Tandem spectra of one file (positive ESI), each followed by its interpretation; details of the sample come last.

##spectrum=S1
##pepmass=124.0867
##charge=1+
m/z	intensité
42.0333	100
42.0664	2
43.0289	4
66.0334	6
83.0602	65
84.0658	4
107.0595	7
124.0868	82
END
Ion formula C6H10N3+; adduct and structure open. tR 766 s.
Peak formulas, by exact mass: 124.0868 = precursor; 107.0595 = C6H7N2+; 83.0602 = C4H7N2+; 66.0334 = C4H4N+; 42.0333 = C2H4N+

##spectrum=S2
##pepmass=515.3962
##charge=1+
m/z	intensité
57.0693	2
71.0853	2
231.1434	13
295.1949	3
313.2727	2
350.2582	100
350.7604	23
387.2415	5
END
Unknown. tR 759 s.

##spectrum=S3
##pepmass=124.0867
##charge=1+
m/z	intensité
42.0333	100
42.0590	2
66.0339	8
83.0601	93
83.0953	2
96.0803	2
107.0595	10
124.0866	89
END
Ion formula C6H10N3+; adduct and structure open. tR 765 s.
Peak formulas, by exact mass: 124.0866 = precursor; 107.0595 = C6H7N2+; 83.0601 = C4H7N2+; 66.0339 = C4H4N+; 42.0333 = C2H4N+

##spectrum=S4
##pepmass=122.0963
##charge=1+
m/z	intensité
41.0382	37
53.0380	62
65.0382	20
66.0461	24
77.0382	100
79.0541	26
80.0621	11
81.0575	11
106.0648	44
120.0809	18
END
Ion formula C8H12N+; adduct and structure open. Class: Pyridines and derivatives. tR 771 s.
Peak formulas, by exact mass: 106.0648 = C7H8N+; 79.0541 = C6H7+; 77.0382 = C6H5+; 65.0382 = C5H5+; 53.0380 = C4H5+; 41.0382 = C3H5+

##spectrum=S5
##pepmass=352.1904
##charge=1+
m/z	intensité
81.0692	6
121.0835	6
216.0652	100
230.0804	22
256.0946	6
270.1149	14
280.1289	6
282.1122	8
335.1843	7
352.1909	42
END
Ion formula C22H26NO3+; adduct and structure open. tR 752 s.
Peak formulas, by exact mass: 352.1909 = precursor; 282.1122 = C17H16NO3+; 230.0804 = C13H12NO3+; 216.0652 = C12H10NO3+; 81.0692 = C6H9+

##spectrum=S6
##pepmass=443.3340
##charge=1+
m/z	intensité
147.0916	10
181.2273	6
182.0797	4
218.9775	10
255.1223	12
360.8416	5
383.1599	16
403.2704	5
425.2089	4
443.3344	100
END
Unassigned. tR 757 s.

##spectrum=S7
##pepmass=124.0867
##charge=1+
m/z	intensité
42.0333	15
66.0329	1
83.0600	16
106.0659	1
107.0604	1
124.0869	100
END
Ion formula C6H10N3+; adduct and structure open. tR 765 s.
Peak formulas, by exact mass: 124.0869 = precursor; 107.0604 = C6H7N2+; 83.0600 = C4H7N2+; 66.0329 = C4H4N+; 42.0333 = C2H4N+

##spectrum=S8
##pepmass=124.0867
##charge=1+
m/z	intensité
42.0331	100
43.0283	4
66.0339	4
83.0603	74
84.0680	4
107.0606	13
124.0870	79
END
Ion formula C6H10N3+; adduct and structure open. tR 758 s.
Peak formulas, by exact mass: 124.0870 = precursor; 107.0606 = C6H7N2+; 83.0603 = C4H7N2+; 66.0339 = C4H4N+; 42.0331 = C2H4N+

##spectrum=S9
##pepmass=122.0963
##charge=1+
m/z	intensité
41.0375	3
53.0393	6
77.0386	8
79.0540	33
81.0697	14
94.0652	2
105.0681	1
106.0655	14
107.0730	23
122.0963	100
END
Ion formula C8H12N+; adduct and structure open. Class: Pyridines and derivatives. tR 768 s.
Peak formulas, by exact mass: 122.0963 = precursor; 107.0730 = C7H9N+•; 106.0655 = C7H8N+; 94.0652 = C6H8N+; 81.0697 = C6H9+; 79.0540 = C6H7+; 77.0386 = C6H5+; 53.0393 = C4H5+; 41.0375 = C3H5+

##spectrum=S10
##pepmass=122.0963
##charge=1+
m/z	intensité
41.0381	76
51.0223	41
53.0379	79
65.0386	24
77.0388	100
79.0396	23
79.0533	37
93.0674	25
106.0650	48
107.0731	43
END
Ion formula C8H12N+; adduct and structure open. Class: Pyridines and derivatives. tR 770 s.
Peak formulas, by exact mass: 107.0731 = C7H9N+•; 106.0650 = C7H8N+; 79.0533 = C6H7+; 77.0388 = C6H5+; 65.0386 = C5H5+; 53.0379 = C4H5+; 51.0223 = C4H3+; 41.0381 = C3H5+

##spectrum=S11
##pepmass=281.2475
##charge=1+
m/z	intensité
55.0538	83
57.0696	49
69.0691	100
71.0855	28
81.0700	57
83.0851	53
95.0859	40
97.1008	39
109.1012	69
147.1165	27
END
Ion formula C18H33O2+; adduct and structure open. Class: Fatty Acyls. tR 776 s.
Peak formulas, by exact mass: 147.1165 = C11H15+; 109.1012 = C8H13+; 97.1008 = C7H13+; 95.0859 = C7H11+; 83.0851 = C6H11+; 81.0700 = C6H9+; 71.0855 = C5H11+; 69.0691 = C5H9+; 57.0696 = C4H9+; 55.0538 = C4H7+

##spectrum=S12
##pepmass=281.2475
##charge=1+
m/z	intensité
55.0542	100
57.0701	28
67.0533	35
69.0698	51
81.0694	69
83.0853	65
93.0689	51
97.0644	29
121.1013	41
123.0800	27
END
Ion formula C18H33O2+; adduct and structure open. Class: Fatty Acyls. tR 777 s.
Peak formulas, by exact mass: 123.0800 = C8H11O+; 121.1013 = C9H13+; 97.0644 = C6H9O+; 93.0689 = C7H9+; 83.0853 = C6H11+; 81.0694 = C6H9+; 69.0698 = C5H9+; 67.0533 = C5H7+; 57.0701 = C4H9+; 55.0542 = C4H7+

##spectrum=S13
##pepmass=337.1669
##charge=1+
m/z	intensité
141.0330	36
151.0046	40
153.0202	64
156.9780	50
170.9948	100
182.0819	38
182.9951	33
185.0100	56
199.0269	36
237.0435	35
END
Unknown. tR 778 s.

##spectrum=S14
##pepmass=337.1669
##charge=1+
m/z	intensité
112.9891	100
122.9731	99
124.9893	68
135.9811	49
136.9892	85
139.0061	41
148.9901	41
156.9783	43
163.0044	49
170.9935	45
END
Unknown. tR 777 s.

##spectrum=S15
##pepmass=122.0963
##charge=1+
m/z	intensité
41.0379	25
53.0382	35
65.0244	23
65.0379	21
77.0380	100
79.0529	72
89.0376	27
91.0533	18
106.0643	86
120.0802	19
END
Likely formula C8H11N ([M+H]+, ion C8H12N+). Class: Pyridines and derivatives. tR 759 s.
Peak formulas, by exact mass: 106.0643 = C7H8N+; 91.0533 = C7H7+; 77.0380 = C6H5+; 65.0379 = C5H5+; 53.0382 = C4H5+; 41.0379 = C3H5+
Candidates for C8H11N [M+H]+, with the chance of each: 2,4,6-Trimethylpyridine, Cc1cc(C)nc(C)c1, p=0.28; 2,3,6-trimethylpyridine, Cc1ccc(C)c(C)n1, p=0.06; 2,3,5-Trimethylpyridine, Cc1cnc(C)c(C)c1, p=0.04; none of these, p=0.62

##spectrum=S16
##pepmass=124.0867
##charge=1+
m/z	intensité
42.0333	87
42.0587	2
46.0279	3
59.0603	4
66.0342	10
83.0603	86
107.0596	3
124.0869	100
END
Ion formula C6H10N3+; adduct and structure open. tR 771 s.
Peak formulas, by exact mass: 124.0869 = precursor; 83.0603 = C4H7N2+; 66.0342 = C4H4N+; 59.0603 = C2H7N2+; 42.0333 = C2H4N+

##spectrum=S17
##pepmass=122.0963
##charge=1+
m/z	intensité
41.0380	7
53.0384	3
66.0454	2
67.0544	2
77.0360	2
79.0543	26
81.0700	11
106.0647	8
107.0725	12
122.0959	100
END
Ion formula C8H12N+; adduct and structure open. Class: Pyridines and derivatives. tR 778 s.
Peak formulas, by exact mass: 122.0959 = precursor; 107.0725 = C7H9N+•; 106.0647 = C7H8N+; 81.0700 = C6H9+; 79.0543 = C6H7+; 67.0544 = C5H7+; 53.0384 = C4H5+; 41.0380 = C3H5+

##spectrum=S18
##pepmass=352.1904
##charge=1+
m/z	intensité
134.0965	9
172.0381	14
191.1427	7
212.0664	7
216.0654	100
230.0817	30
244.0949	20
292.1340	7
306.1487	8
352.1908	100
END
Ion formula C22H26NO3+; adduct and structure open. tR 772 s.
Peak formulas, by exact mass: 352.1908 = precursor; 306.1487 = C20H20NO2+; 292.1340 = C19H18NO2+; 230.0817 = C13H12NO3+; 216.0654 = C12H10NO3+; 191.1427 = C13H19O+; 172.0381 = C10H6NO2+; 134.0965 = C9H12N+

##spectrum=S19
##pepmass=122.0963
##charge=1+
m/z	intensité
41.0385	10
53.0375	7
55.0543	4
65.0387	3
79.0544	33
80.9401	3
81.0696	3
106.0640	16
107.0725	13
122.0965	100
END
Likely formula C8H11N ([M+H]+, ion C8H12N+). Class: Pyridines and derivatives. tR 757 s.
Peak formulas, by exact mass: 122.0965 = precursor; 107.0725 = C7H9N+•; 106.0640 = C7H8N+; 81.0696 = C6H9+; 79.0544 = C6H7+; 65.0387 = C5H5+; 55.0543 = C4H7+; 53.0375 = C4H5+; 41.0385 = C3H5+
Candidates for C8H11N [M+H]+, with the chance of each: 2,4,6-Trimethylpyridine, Cc1cc(C)nc(C)c1, p=0.48; 2,3,6-trimethylpyridine, Cc1ccc(C)c(C)n1, p=0.06; none of these, p=0.46

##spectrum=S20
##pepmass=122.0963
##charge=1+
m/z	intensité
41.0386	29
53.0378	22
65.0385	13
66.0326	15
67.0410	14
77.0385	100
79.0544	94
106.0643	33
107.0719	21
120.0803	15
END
Likely formula C8H11N ([M+H]+, ion C8H12N+). Class: Pyridines and derivatives. tR 758 s.
Peak formulas, by exact mass: 107.0719 = C7H9N+•; 106.0643 = C7H8N+; 79.0544 = C6H7+; 77.0385 = C6H5+; 65.0385 = C5H5+; 53.0378 = C4H5+; 41.0386 = C3H5+
Candidates for C8H11N [M+H]+, with the chance of each: 2,4,6-Trimethylpyridine, Cc1cc(C)nc(C)c1, p=0.28; 2,3,6-trimethylpyridine, Cc1ccc(C)c(C)n1, p=0.06; 2,3,5-Trimethylpyridine, Cc1cnc(C)c(C)c1, p=0.04; none of these, p=0.62

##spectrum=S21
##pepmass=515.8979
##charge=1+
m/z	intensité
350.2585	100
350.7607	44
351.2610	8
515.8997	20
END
Not annotated. tR 760 s.

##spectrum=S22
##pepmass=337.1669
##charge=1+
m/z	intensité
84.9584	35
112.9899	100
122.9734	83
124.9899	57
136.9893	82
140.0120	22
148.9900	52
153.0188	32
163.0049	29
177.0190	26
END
Not annotated. tR 772 s.

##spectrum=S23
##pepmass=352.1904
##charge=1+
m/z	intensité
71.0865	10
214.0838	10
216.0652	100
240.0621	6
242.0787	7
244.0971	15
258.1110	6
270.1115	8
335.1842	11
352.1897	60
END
Ion formula C22H26NO3+; adduct and structure open. tR 768 s.
Peak formulas, by exact mass: 352.1897 = precursor; 270.1115 = C16H16NO3+; 258.1110 = C15H16NO3+; 244.0971 = C14H14NO3+; 216.0652 = C12H10NO3+

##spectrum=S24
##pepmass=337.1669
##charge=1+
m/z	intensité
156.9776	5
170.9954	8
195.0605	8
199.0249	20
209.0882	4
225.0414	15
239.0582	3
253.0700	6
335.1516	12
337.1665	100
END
Unassigned. tR 778 s.

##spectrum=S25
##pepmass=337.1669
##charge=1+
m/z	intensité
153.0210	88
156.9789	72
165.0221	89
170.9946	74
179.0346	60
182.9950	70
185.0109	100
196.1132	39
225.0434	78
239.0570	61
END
Unknown. tR 777 s.

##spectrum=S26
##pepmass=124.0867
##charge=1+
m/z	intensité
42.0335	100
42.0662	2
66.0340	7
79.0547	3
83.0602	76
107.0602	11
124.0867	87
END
Ion formula C6H10N3+; adduct and structure open. tR 777 s.
Peak formulas, by exact mass: 124.0867 = precursor; 107.0602 = C6H7N2+; 83.0602 = C4H7N2+; 66.0340 = C4H4N+; 42.0335 = C2H4N+

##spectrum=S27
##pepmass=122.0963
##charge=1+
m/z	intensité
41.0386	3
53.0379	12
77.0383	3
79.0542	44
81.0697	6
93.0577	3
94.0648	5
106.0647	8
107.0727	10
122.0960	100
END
Likely formula C8H11N ([M+H]+, ion C8H12N+). Class: Pyridines and derivatives. tR 754 s.
Peak formulas, by exact mass: 122.0960 = precursor; 107.0727 = C7H9N+•; 106.0647 = C7H8N+; 94.0648 = C6H8N+; 81.0697 = C6H9+; 79.0542 = C6H7+; 77.0383 = C6H5+; 53.0379 = C4H5+; 41.0386 = C3H5+
Candidates for C8H11N [M+H]+, with the chance of each: 2,4,6-Trimethylpyridine, Cc1cc(C)nc(C)c1, p=0.48; 2,3,6-trimethylpyridine, Cc1ccc(C)c(C)n1, p=0.06; none of these, p=0.46

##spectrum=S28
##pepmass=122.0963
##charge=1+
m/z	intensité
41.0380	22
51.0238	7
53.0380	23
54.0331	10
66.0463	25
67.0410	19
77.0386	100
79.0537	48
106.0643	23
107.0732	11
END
Likely formula C8H11N ([M+H]+, ion C8H12N+). Class: Pyridines and derivatives. tR 752 s.
Peak formulas, by exact mass: 107.0732 = C7H9N+•; 106.0643 = C7H8N+; 79.0537 = C6H7+; 77.0386 = C6H5+; 54.0331 = C3H4N+; 53.0380 = C4H5+; 51.0238 = C4H3+; 41.0380 = C3H5+
Candidates for C8H11N [M+H]+, with the chance of each: 2,4,6-Trimethylpyridine, Cc1cc(C)nc(C)c1, p=0.28; 2,3,6-trimethylpyridine, Cc1ccc(C)c(C)n1, p=0.06; 2,3,5-Trimethylpyridine, Cc1cnc(C)c(C)c1, p=0.04; none of these, p=0.62

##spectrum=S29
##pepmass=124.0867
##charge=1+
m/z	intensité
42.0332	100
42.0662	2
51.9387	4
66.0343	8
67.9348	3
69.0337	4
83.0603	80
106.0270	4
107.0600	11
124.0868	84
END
Ion formula C6H10N3+; adduct and structure open. tR 773 s.
Peak formulas, by exact mass: 124.0868 = precursor; 107.0600 = C6H7N2+; 83.0603 = C4H7N2+; 66.0343 = C4H4N+; 42.0332 = C2H4N+

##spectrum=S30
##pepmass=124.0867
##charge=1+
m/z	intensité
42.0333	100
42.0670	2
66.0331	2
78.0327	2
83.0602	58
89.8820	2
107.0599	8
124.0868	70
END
Ion formula C6H10N3+; adduct and structure open. tR 769 s.
Peak formulas, by exact mass: 124.0868 = precursor; 107.0599 = C6H7N2+; 83.0602 = C4H7N2+; 42.0333 = C2H4N+

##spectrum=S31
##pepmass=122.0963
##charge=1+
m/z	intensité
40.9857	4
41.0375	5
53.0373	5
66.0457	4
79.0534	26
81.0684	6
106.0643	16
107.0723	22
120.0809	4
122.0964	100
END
Likely formula C8H11N ([M+H]+, ion C8H12N+). Class: Pyridines and derivatives. tR 752 s.
Peak formulas, by exact mass: 122.0964 = precursor; 107.0723 = C7H9N+•; 106.0643 = C7H8N+; 79.0534 = C6H7+; 41.0375 = C3H5+
Candidates for C8H11N [M+H]+, with the chance of each: 2,4,6-Trimethylpyridine, Cc1cc(C)nc(C)c1, p=0.48; 2,3,6-trimethylpyridine, Cc1ccc(C)c(C)n1, p=0.06; none of these, p=0.46

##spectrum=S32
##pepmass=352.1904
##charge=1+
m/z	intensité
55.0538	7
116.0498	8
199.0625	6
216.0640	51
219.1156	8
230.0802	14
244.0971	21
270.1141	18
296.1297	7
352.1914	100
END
Ion formula C22H26NO3+; adduct and structure open. tR 770 s.
Peak formulas, by exact mass: 352.1914 = precursor; 244.0971 = C14H14NO3+; 230.0802 = C13H12NO3+; 219.1156 = C17H15+; 216.0640 = C12H10NO3+; 199.0625 = C12H9NO2+•; 116.0498 = C8H6N+; 55.0538 = C4H7+

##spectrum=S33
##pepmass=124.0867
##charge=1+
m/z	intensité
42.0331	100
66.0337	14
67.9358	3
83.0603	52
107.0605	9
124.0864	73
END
Ion formula C6H10N3+; adduct and structure open. tR 774 s.
Peak formulas, by exact mass: 124.0864 = precursor; 107.0605 = C6H7N2+; 83.0603 = C4H7N2+; 66.0337 = C4H4N+; 42.0331 = C2H4N+

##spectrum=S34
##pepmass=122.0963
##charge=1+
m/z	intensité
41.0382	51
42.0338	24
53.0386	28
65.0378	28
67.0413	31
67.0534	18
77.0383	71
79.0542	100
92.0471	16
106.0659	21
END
Likely formula C8H11N ([M+H]+, ion C8H12N+). Class: Pyridines and derivatives. tR 778 s.
Peak formulas, by exact mass: 106.0659 = C7H8N+; 79.0542 = C6H7+; 77.0383 = C6H5+; 67.0534 = C5H7+; 65.0378 = C5H5+; 53.0386 = C4H5+; 42.0338 = C2H4N+; 41.0382 = C3H5+
Candidates for C8H11N [M+H]+, with the chance of each: 2,4,6-Trimethylpyridine, Cc1cc(C)nc(C)c1, p=0.28; 2,3,6-trimethylpyridine, Cc1ccc(C)c(C)n1, p=0.06; 2,3,5-Trimethylpyridine, Cc1cnc(C)c(C)c1, p=0.04; none of these, p=0.62

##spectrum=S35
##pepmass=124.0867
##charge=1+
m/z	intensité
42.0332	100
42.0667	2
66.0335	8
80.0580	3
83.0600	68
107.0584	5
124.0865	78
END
Ion formula C6H10N3+; adduct and structure open. tR 778 s.
Peak formulas, by exact mass: 124.0865 = precursor; 83.0600 = C4H7N2+; 66.0335 = C4H4N+; 42.0332 = C2H4N+

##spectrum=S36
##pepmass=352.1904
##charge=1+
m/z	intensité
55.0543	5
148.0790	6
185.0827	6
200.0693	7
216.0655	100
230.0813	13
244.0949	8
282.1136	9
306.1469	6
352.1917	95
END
Ion formula C22H26NO3+; adduct and structure open. tR 776 s.
Peak formulas, by exact mass: 352.1917 = precursor; 306.1469 = C20H20NO2+; 244.0949 = C14H14NO3+; 230.0813 = C13H12NO3+; 216.0655 = C12H10NO3+; 200.0693 = C12H10NO2+; 55.0543 = C4H7+

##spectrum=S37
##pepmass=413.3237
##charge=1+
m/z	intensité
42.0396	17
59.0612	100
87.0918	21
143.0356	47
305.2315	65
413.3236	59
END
No confident match or formula. tR 769 s.

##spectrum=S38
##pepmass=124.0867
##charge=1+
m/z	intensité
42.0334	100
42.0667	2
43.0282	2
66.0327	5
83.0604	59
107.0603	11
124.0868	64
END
Ion formula C6H10N3+; adduct and structure open. tR 751 s.
Peak formulas, by exact mass: 124.0868 = precursor; 107.0603 = C6H7N2+; 83.0604 = C4H7N2+; 66.0327 = C4H4N+; 42.0334 = C2H4N+

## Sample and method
Species: Aspergillus section Flavi
Instrument: Agilent Quadrupole Time-of-Flight LC/MS
Sample: medium: Czapek yeast agar (CYA); material: agar culture plugs; time: 7 days; extract: isopropanol:ethyl acetate (1:3) with 1% formic acid
Data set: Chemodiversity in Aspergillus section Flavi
